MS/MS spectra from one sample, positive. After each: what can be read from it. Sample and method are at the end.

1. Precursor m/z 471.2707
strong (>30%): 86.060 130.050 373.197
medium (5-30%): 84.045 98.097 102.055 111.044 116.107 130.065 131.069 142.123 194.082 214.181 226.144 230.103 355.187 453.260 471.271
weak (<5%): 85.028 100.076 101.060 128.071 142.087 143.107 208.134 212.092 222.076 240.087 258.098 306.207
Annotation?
Ion C23H39N2O8+, likely [M+H]+ of C23H38N2O8; structure open. Class: Carboxylic acids and derivatives. RT 364 s. CE 30.
Fragment ions: 471.271 C23H39N2O8+ precursor; 453.260 C23H37N2O7+ (loss of H2O); 373.197 C17H29N2O7+ (loss of C6H10O); 355.187 C17H27N2O6+; 306.207 C18H28NO3+; 230.103 C10H16NO5+; 226.144 C12H20NO3+; 222.076 C11H12NO4+; 214.181 C12H24NO2+; 212.092 C10H14NO4+; 208.134 C12H18NO2+; 194.082 C10H12NO3+; 143.107 C8H15O2+; 142.123 C8H16NO+; 142.087 C7H12NO2+; 130.065 C9H8N+; 130.050 C5H8NO3+; 116.107 C6H14NO+; 111.044 C6H7O2+; 102.055 C4H8NO2+; 98.097 C6H12N+; 86.060 C4H8NO+; 84.045 C4H6NO+

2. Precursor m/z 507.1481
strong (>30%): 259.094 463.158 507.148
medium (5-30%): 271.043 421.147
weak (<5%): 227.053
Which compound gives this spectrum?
Ion C22H28NaO12+, likely [M+Na]+ of C22H28O12; structure open. RT 364 s. CE 30.
Fragment ions: 507.148 C22H28NaO12+ precursor; 463.158 C21H28NaO10+ (loss of CO2); 421.147 C19H26NaO9+ (loss of C3H2O3); 271.043 C9H12NaO8+; 259.094 C13H16NaO4+; 227.053 C8H12NaO6+

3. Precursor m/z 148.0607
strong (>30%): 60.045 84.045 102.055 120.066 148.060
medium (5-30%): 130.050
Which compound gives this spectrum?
Ion C5H10NO4+, likely [M+H]+ of C5H9NO4; structure open. RT 365 s. CE 30.
Fragment ions: 148.060 C5H10NO4+ precursor; 130.050 C5H8NO3+ (loss of H2O); 120.066 C4H10NO3+ (loss of CO); 102.055 C4H8NO2+ (loss of CH2O2); 84.045 C4H6NO+ (loss of CH2O2 + H2O); 60.045 C2H6NO+ (loss of C3H4O3)

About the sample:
Organism: Arabidopsis thaliana
MS platform: Thermo Q Exactive HF hybrid Orbitrap
Run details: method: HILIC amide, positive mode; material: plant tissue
Data set: Arabidopsis Nit1 knockout metabolomics
